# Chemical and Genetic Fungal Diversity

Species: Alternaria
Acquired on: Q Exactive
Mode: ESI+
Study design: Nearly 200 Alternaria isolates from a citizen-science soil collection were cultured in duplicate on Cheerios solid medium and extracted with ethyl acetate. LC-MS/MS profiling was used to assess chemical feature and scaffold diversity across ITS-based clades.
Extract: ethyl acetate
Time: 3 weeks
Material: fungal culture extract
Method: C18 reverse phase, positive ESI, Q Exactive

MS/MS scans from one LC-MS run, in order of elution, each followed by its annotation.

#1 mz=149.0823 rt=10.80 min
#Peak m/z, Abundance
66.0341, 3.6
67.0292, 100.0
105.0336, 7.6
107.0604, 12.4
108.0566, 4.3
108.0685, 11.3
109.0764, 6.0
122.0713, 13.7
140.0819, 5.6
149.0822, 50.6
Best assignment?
Ion formula C7H9N4+; adduct and structure open.
Assigned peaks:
  m/z 149.0822 C7H9N4+ precursor
  m/z 122.0713 C6H8N3+ (HCN lost)
  m/z 109.0764 C6H9N2+ (CN2 lost)
  m/z 108.0685 C6H8N2+•
  m/z 108.0566 C5H6N3+ (C2H3N lost)
  m/z 107.0604 C6H7N2+ (CH2N2 lost)
  m/z 67.0292 C3H3N2+ (C4H6N2 lost)

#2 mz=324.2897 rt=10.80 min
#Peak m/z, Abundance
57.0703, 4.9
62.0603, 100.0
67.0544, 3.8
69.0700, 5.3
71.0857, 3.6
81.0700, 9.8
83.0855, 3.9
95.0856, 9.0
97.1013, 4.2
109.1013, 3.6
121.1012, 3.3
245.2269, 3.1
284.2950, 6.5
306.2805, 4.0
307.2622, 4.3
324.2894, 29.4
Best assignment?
Ion formula C20H38NO2+; adduct and structure open. Class: Organonitrogen compounds.
Assigned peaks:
  m/z 324.2894 C20H38NO2+ precursor
  m/z 97.1013 C7H13+
  m/z 95.0856 C7H11+
  m/z 81.0700 C6H9+
  m/z 69.0700 C5H9+
  m/z 62.0603 C2H8NO+
  m/z 57.0703 C4H9+

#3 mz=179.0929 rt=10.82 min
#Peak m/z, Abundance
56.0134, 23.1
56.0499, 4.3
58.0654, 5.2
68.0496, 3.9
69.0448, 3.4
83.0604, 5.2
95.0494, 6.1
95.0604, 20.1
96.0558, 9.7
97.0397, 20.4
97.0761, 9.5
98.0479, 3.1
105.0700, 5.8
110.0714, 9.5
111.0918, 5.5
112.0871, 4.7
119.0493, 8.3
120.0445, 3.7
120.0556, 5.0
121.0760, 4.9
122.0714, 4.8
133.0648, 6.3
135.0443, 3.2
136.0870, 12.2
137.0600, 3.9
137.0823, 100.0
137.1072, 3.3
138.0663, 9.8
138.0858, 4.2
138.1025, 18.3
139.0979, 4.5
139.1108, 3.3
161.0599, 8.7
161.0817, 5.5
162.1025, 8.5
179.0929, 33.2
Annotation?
Ion formula C8H11N4O+; adduct and structure open.
Assigned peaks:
  m/z 179.0929 C8H11N4O+ precursor
  m/z 161.0817 C8H9N4+ (H2O lost)
  m/z 138.0663 C6H8N3O+ (C2H3N lost)
  m/z 137.0823 C6H9N4+ (C2H2O lost)
  m/z 136.0870 C7H10N3+ (HNCO lost)
  m/z 122.0714 C6H8N3+ (C2H3NO lost)
  m/z 121.0760 C7H9N2+ (CH2N2O lost)
  m/z 120.0556 C6H6N3+ (C2H5NO lost)
  m/z 112.0871 C5H10N3+ (C3HNO lost)
  m/z 111.0918 C6H11N2+ (C2N2O lost)
  m/z 110.0714 C5H8N3+ (C3H3NO lost)
  m/z 97.0761 C5H9N2+ (C3H2N2O lost)
  m/z 97.0397 C4H5N2O+ (C4H6N2 lost)
  m/z 96.0558 C4H6N3+ (C4H5NO lost)
  m/z 95.0604 C5H7N2+ (C3H4N2O lost)
  m/z 95.0494 C6H7O+ (C2H4N4 lost)
  m/z 83.0604 C4H7N2+ (C4H4N2O lost)
  m/z 58.0654 C3H8N+
  m/z 56.0499 C3H6N+
  m/z 56.0134 C2H2NO+

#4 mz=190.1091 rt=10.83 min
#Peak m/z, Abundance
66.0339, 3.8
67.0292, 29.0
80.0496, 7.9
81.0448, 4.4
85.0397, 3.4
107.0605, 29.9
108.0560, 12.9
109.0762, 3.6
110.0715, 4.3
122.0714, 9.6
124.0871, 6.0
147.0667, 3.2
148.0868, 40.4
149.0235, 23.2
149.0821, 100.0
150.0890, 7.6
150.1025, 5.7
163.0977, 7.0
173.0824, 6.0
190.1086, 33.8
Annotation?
Ion formula C9H12N5+; adduct and structure open.
Assigned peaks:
  m/z 190.1086 C9H12N5+ precursor
  m/z 173.0824 C9H9N4+ (NH3 lost)
  m/z 163.0977 C8H11N4+ (HCN lost)
  m/z 150.1025 C8H12N3+ (CN2 lost)
  m/z 149.0821 C7H9N4+ (C2H3N lost)
  m/z 148.0868 C8H10N3+ (CH2N2 lost)
  m/z 124.0871 C6H10N3+ (C3H2N2 lost)
  m/z 122.0714 C6H8N3+ (C3H4N2 lost)
  m/z 110.0715 C5H8N3+ (C4H4N2 lost)
  m/z 108.0560 C5H6N3+ (C4H6N2 lost)
  m/z 107.0605 C6H7N2+ (C3H5N3 lost)
  m/z 81.0448 C4H5N2+
  m/z 80.0496 C5H6N+
  m/z 67.0292 C3H3N2+

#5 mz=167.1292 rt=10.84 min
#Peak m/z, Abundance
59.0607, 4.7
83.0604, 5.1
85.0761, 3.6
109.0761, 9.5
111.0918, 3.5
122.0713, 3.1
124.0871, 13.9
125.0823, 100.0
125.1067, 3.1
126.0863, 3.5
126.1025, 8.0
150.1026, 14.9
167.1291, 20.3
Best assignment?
Ion formula C8H15N4+; adduct and structure open.
Assigned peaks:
  m/z 167.1291 C8H15N4+ precursor
  m/z 150.1026 C8H12N3+ (NH3 lost)
  m/z 126.1025 C6H12N3+ (C2H3N lost)
  m/z 125.0823 C5H9N4+ (C3H6 lost)
  m/z 124.0871 C6H10N3+ (C2H5N lost)
  m/z 109.0761 C6H9N2+ (C2H6N2 lost)
  m/z 83.0604 C4H7N2+ (C4H8N2 lost)
  m/z 59.0607 C2H7N2+

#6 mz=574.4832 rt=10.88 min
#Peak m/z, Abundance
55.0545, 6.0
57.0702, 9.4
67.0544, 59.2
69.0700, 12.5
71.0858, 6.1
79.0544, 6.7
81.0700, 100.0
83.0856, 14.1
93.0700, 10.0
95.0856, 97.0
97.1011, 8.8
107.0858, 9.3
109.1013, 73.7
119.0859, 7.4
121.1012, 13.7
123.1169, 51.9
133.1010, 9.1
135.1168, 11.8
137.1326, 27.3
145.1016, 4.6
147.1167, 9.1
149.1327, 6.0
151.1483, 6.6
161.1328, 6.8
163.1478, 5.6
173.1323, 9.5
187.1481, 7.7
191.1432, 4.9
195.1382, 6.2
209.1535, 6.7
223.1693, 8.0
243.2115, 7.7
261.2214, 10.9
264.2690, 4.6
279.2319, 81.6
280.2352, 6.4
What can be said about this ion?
Ion formula C36H64NO4+; adduct and structure open.
Assigned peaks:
  m/z 279.2319 C18H31O2+
  m/z 264.2690 C18H34N+
  m/z 261.2214 C18H29O+
  m/z 243.2115 C18H27+
  m/z 223.1693 C14H23O2+
  m/z 209.1535 C13H21O2+
  m/z 195.1382 C12H19O2+
  m/z 191.1432 C13H19O+
  m/z 187.1481 C14H19+
  m/z 173.1323 C13H17+
  m/z 163.1478 C12H19+
  m/z 161.1328 C12H17+
  m/z 151.1483 C11H19+
  m/z 149.1327 C11H17+
  m/z 147.1167 C11H15+
  m/z 145.1016 C11H13+
  m/z 137.1326 C10H17+
  m/z 135.1168 C10H15+
  m/z 133.1010 C10H13+
  m/z 123.1169 C9H15+
  m/z 121.1012 C9H13+
  m/z 119.0859 C9H11+
  m/z 109.1013 C8H13+
  m/z 107.0858 C8H11+
  m/z 97.1011 C7H13+
  m/z 95.0856 C7H11+
  m/z 93.0700 C7H9+
  m/z 83.0856 C6H11+
  m/z 81.0700 C6H9+
  m/z 79.0544 C6H7+
  m/z 71.0858 C5H11+
  m/z 69.0700 C5H9+
  m/z 67.0544 C5H7+
  m/z 57.0702 C4H9+
  m/z 55.0545 C4H7+

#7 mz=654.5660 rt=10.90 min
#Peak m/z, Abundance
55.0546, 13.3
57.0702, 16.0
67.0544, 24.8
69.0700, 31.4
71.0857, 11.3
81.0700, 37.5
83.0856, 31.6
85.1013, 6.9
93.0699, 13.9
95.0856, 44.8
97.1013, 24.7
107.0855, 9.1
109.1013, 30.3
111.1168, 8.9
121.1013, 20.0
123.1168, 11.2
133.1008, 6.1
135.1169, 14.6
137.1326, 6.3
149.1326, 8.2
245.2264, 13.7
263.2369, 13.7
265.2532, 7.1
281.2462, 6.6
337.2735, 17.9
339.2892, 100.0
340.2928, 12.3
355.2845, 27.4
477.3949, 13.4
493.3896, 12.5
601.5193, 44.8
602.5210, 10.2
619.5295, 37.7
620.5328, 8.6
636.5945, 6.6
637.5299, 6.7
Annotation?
Ion formula C39H76NO6+; adduct and structure open. Class: Glycerolipids.
Assigned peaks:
  m/z 619.5295 C39H71O5+ (H2O + NH3 lost)
  m/z 601.5193 C39H69O4+ (2 H2O + NH3 lost)
  m/z 355.2845 C21H39O4+
  m/z 339.2892 C21H39O3+
  m/z 337.2735 C21H37O3+
  m/z 265.2532 C18H33O+
  m/z 263.2369 C18H31O+
  m/z 245.2264 C18H29+
  m/z 149.1326 C11H17+
  m/z 137.1326 C10H17+
  m/z 135.1169 C10H15+
  m/z 133.1008 C10H13+
  m/z 123.1168 C9H15+
  m/z 121.1013 C9H13+
  m/z 111.1168 C8H15+
  m/z 109.1013 C8H13+
  m/z 107.0855 C8H11+
  m/z 97.1013 C7H13+
  m/z 95.0856 C7H11+
  m/z 93.0699 C7H9+
  m/z 85.1013 C6H13+
  m/z 83.0856 C6H11+
  m/z 81.0700 C6H9+
  m/z 71.0857 C5H11+
  m/z 69.0700 C5H9+
  m/z 67.0544 C5H7+
  m/z 57.0702 C4H9+
  m/z 55.0546 C4H7+

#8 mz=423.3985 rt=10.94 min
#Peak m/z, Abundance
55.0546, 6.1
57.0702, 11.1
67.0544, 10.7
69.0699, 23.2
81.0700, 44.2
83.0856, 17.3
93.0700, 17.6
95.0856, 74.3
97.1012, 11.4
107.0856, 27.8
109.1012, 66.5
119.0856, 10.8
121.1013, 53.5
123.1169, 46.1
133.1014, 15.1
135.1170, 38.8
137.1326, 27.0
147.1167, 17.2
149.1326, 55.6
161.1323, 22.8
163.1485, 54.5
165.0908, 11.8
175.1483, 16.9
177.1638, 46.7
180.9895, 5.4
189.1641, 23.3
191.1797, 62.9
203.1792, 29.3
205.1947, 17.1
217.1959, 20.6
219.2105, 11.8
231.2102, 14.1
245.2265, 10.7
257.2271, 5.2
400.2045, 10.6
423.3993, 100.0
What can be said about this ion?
Ion formula C31H51+; adduct and structure open.
Assigned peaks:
  m/z 423.3993 C31H51+ precursor
  m/z 257.2271 C19H29+
  m/z 245.2265 C18H29+
  m/z 231.2102 C17H27+
  m/z 219.2105 C16H27+
  m/z 217.1959 C16H25+
  m/z 205.1947 C15H25+
  m/z 203.1792 C15H23+
  m/z 191.1797 C14H23+
  m/z 189.1641 C14H21+
  m/z 177.1638 C13H21+
  m/z 175.1483 C13H19+
  m/z 163.1485 C12H19+
  m/z 161.1323 C12H17+
  m/z 149.1326 C11H17+
  m/z 147.1167 C11H15+
  m/z 137.1326 C10H17+
  m/z 135.1170 C10H15+
  m/z 133.1014 C10H13+
  m/z 123.1169 C9H15+
  m/z 121.1013 C9H13+
  m/z 119.0856 C9H11+
  m/z 109.1012 C8H13+
  m/z 107.0856 C8H11+
  m/z 97.1012 C7H13+
  m/z 95.0856 C7H11+
  m/z 93.0700 C7H9+
  m/z 83.0856 C6H11+
  m/z 81.0700 C6H9+
  m/z 69.0699 C5H9+
  m/z 67.0544 C5H7+
  m/z 57.0702 C4H9+
  m/z 55.0546 C4H7+

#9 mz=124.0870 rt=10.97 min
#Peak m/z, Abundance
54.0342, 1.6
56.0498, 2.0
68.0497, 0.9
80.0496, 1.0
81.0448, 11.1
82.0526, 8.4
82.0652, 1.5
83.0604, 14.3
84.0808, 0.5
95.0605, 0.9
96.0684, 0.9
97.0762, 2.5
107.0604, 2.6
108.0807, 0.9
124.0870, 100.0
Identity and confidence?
Ion formula C6H10N3+; adduct and structure open.
Assigned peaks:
  m/z 124.0870 C6H10N3+ precursor
  m/z 107.0604 C6H7N2+ (NH3 lost)
  m/z 97.0762 C5H9N2+ (HCN lost)
  m/z 95.0605 C5H7N2+ (CH3N lost)
  m/z 83.0604 C4H7N2+ (C2H3N lost)
  m/z 82.0652 C5H8N+ (CH2N2 lost)
  m/z 81.0448 C4H5N2+ (C2H5N lost)
  m/z 80.0496 C5H6N+ (CH4N2 lost)
  m/z 68.0497 C4H6N+ (C2H4N2 lost)
  m/z 56.0498 C3H6N+ (C3H4N2 lost)
  m/z 54.0342 C3H4N+ (C3H6N2 lost)

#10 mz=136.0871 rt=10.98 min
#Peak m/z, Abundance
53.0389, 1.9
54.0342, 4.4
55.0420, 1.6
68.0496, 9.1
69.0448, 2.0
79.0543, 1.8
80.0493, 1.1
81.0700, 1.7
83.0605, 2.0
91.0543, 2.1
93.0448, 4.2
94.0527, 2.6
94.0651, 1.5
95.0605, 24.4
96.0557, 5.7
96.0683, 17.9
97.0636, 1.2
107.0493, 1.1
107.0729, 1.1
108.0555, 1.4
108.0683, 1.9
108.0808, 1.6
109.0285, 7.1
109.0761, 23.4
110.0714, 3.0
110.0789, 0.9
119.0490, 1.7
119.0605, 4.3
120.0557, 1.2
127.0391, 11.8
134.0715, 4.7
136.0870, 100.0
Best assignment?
Ion formula C7H10N3+; adduct and structure open.
Assigned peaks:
  m/z 136.0870 C7H10N3+ precursor
  m/z 120.0557 C6H6N3+ (CH4 lost)
  m/z 119.0605 C7H7N2+ (NH3 lost)
  m/z 110.0714 C5H8N3+ (C2H2 lost)
  m/z 109.0761 C6H9N2+ (HCN lost)
  m/z 108.0555 C5H6N3+ (C2H4 lost)
  m/z 96.0557 C4H6N3+ (C3H4 lost)
  m/z 95.0605 C5H7N2+ (C2H3N lost)
  m/z 94.0651 C6H8N+ (CH2N2 lost)
  m/z 94.0527 C5H6N2+•
  m/z 93.0448 C5H5N2+ (C2H5N lost)
  m/z 83.0605 C4H7N2+ (C3H3N lost)
  m/z 81.0700 C6H9+ (CHN3 lost)
  m/z 80.0493 C5H6N+ (C2H4N2 lost)
  m/z 79.0543 C6H7+ (CH3N3 lost)
  m/z 69.0448 C3H5N2+ (C4H5N lost)
  m/z 68.0496 C4H6N+ (C3H4N2 lost)
  m/z 54.0342 C3H4N+ (C4H6N2 lost)
  m/z 53.0389 C4H5+ (C3H5N3 lost)

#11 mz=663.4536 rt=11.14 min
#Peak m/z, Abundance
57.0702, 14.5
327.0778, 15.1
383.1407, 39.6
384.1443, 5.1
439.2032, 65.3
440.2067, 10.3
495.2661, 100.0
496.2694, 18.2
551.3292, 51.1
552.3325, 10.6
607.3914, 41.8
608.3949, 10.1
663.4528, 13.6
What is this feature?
Neutral formula C42H63O4P ([M+H]+); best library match Tris(2,4-di-tert-butylphenyl)phosphate, SMILES CC(C)(C)c1ccc(OP(=O)(Oc2ccc(C(C)(C)C)cc2C(C)(C)C)Oc2ccc(C(C)(C)C)cc2C(C)(C)C)c(C(C)(C)C)c1. No standard was run, so an isomer is possible. Compound class: Organic phosphoric acids and derivatives.
Assigned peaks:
  m/z 663.4528 C42H64O4P+ precursor
  m/z 607.3914 C38H56O4P+ (C4H8 lost)
  m/z 551.3292 C34H48O4P+
  m/z 495.2661 C30H40O4P+
  m/z 439.2032 C26H32O4P+
  m/z 383.1407 C22H24O4P+
  m/z 327.0778 C18H16O4P+

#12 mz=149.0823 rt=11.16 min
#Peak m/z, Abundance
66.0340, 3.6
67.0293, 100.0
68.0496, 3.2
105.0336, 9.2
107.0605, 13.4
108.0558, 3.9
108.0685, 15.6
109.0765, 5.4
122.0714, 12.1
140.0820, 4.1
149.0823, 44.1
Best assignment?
Ion formula C7H9N4+; adduct and structure open.
Assigned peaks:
  m/z 149.0823 C7H9N4+ precursor
  m/z 122.0714 C6H8N3+ (HCN lost)
  m/z 109.0765 C6H9N2+ (CN2 lost)
  m/z 108.0685 C6H8N2+•
  m/z 107.0605 C6H7N2+ (CH2N2 lost)
  m/z 67.0293 C3H3N2+ (C4H6N2 lost)

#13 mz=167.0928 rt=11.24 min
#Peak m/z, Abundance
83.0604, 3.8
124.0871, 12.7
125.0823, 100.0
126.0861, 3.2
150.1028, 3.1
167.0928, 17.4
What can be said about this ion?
Likely formula C7H10N4O ([M+H]+, ion C7H11N4O+). Class: Organonitrogen compounds.
Assigned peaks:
  m/z 167.0928 C7H11N4O+ precursor
  m/z 125.0823 C5H9N4+ (C2H2O lost)
  m/z 124.0871 C6H10N3+ (HNCO lost)
Chance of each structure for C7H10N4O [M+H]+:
  CC(=O)Nc1nc(C)nc(C)n1 (in silico) (0.06)
  CC(=O)Nc1nnc(C)c(C)n1 (in silico) (0.05)
  N-[6-(methylamino)pyrimidin-4-yl]acetamide, CNc1cc(NC(C)=O)ncn1 (0.04)
  something else (0.85)

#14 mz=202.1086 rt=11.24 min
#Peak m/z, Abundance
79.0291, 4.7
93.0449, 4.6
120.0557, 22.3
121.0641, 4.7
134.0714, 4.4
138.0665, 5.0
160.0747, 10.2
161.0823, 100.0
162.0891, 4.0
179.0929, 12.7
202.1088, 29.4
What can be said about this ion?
Ion formula C10H12N5+; adduct and structure open.
Assigned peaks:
  m/z 202.1088 C10H12N5+ precursor
  m/z 161.0823 C8H9N4+ (C2H3N lost)
  m/z 160.0747 C8H8N4+•
  m/z 134.0714 C7H8N3+ (C3H4N2 lost)
  m/z 120.0557 C6H6N3+ (C4H6N2 lost)
  m/z 93.0449 C5H5N2+
  m/z 79.0291 C4H3N2+

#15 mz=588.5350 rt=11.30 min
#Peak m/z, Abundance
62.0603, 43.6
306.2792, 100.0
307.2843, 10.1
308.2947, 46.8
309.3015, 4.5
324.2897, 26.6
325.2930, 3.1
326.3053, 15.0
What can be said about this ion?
Likely formula C38H69NO3 ([M+H]+, ion C38H70NO3+). Class: Fatty Acyls.
Assigned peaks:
  m/z 326.3053 C20H40NO2+
  m/z 324.2897 C20H38NO2+
  m/z 308.2947 C20H38NO+
  m/z 306.2792 C20H36NO+
  m/z 62.0603 C2H8NO+
Chance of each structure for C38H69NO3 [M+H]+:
  CCCCCC=CCC=CCCCCCCCC(=O)NCCOC(=O)CCCCCCCC=CCCCCCCCC (in silico) (0.19)
  something else (0.81)

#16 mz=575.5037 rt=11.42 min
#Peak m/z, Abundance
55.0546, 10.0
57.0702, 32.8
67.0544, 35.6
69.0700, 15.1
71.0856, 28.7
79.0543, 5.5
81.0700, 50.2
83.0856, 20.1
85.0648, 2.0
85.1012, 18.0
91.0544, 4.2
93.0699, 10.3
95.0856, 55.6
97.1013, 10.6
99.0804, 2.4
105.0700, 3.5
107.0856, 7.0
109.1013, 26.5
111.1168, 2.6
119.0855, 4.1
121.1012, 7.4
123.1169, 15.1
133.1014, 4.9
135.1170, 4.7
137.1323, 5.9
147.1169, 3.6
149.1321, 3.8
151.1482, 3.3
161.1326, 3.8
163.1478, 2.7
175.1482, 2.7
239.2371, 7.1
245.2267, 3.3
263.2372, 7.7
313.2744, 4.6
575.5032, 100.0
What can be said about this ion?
Likely formula C37H68O5 ([M+H-H2O]+, ion C37H67O4+). Class: Glycerolipids.
Assigned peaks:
  m/z 575.5032 C37H67O4+ precursor
  m/z 313.2744 C19H37O3+
  m/z 263.2372 C18H31O+
  m/z 245.2267 C18H29+
  m/z 239.2371 C16H31O+
  m/z 175.1482 C13H19+
  m/z 163.1478 C12H19+
  m/z 161.1326 C12H17+
  m/z 151.1482 C11H19+
  m/z 149.1321 C11H17+
  m/z 147.1169 C11H15+
  m/z 137.1323 C10H17+
  m/z 135.1170 C10H15+
  m/z 133.1014 C10H13+
  m/z 123.1169 C9H15+
  m/z 121.1012 C9H13+
  m/z 119.0855 C9H11+
  m/z 111.1168 C8H15+
  m/z 109.1013 C8H13+
  m/z 107.0856 C8H11+
  m/z 105.0700 C8H9+
  m/z 99.0804 C6H11O+
  m/z 97.1013 C7H13+
  m/z 95.0856 C7H11+
  m/z 93.0699 C7H9+
  m/z 91.0544 C7H7+
  m/z 85.1012 C6H13+
  m/z 83.0856 C6H11+
  m/z 81.0700 C6H9+
  m/z 79.0543 C6H7+
  m/z 71.0856 C5H11+
  m/z 69.0700 C5H9+
  m/z 67.0544 C5H7+
  m/z 57.0702 C4H9+
  m/z 55.0546 C4H7+

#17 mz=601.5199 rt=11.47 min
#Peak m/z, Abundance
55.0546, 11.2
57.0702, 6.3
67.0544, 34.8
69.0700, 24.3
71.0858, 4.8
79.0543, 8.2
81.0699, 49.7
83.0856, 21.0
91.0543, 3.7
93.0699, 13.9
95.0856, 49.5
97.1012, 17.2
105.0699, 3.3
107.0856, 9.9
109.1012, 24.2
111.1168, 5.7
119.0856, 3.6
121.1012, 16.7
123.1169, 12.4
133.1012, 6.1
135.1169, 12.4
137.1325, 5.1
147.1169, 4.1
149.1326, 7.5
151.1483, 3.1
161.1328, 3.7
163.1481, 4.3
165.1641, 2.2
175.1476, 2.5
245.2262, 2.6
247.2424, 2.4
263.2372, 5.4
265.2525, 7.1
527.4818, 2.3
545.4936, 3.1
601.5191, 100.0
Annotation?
Likely formula C39H70O5 ([M+H-H2O]+, ion C39H69O4+). Class: Glycerolipids.
Assigned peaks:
  m/z 601.5191 C39H69O4+ precursor
  m/z 545.4936 C36H65O3+ (C3H4O lost)
  m/z 527.4818 C36H63O2+ (C3H6O2 lost)
  m/z 265.2525 C18H33O+
  m/z 263.2372 C18H31O+
  m/z 247.2424 C18H31+
  m/z 245.2262 C18H29+
  m/z 175.1476 C13H19+
  m/z 165.1641 C12H21+
  m/z 163.1481 C12H19+
  m/z 161.1328 C12H17+
  m/z 151.1483 C11H19+
  m/z 149.1326 C11H17+
  m/z 147.1169 C11H15+
  m/z 137.1325 C10H17+
  m/z 135.1169 C10H15+
  m/z 133.1012 C10H13+
  m/z 123.1169 C9H15+
  m/z 121.1012 C9H13+
  m/z 119.0856 C9H11+
  m/z 111.1168 C8H15+
  m/z 109.1012 C8H13+
  m/z 107.0856 C8H11+
  m/z 105.0699 C8H9+
  m/z 97.1012 C7H13+
  m/z 95.0856 C7H11+
  m/z 93.0699 C7H9+
  m/z 91.0543 C7H7+
  m/z 83.0856 C6H11+
  m/z 81.0699 C6H9+
  m/z 79.0543 C6H7+
  m/z 71.0858 C5H11+
  m/z 69.0700 C5H9+
  m/z 67.0544 C5H7+
  m/z 57.0702 C4H9+
  m/z 55.0546 C4H7+

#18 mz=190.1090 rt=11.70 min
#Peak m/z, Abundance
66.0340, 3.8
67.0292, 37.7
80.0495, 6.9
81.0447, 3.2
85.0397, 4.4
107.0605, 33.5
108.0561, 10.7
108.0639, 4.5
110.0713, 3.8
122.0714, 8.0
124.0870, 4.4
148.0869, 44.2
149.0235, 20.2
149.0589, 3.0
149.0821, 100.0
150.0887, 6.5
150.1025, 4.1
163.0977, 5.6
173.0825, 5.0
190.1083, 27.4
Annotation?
Ion formula C9H12N5+; adduct and structure open.
Assigned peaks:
  m/z 190.1083 C9H12N5+ precursor
  m/z 173.0825 C9H9N4+ (NH3 lost)
  m/z 163.0977 C8H11N4+ (HCN lost)
  m/z 150.1025 C8H12N3+ (CN2 lost)
  m/z 149.0821 C7H9N4+ (C2H3N lost)
  m/z 148.0869 C8H10N3+ (CH2N2 lost)
  m/z 124.0870 C6H10N3+ (C3H2N2 lost)
  m/z 122.0714 C6H8N3+ (C3H4N2 lost)
  m/z 108.0561 C5H6N3+ (C4H6N2 lost)
  m/z 107.0605 C6H7N2+ (C3H5N3 lost)
  m/z 80.0495 C5H6N+
  m/z 67.0292 C3H3N2+
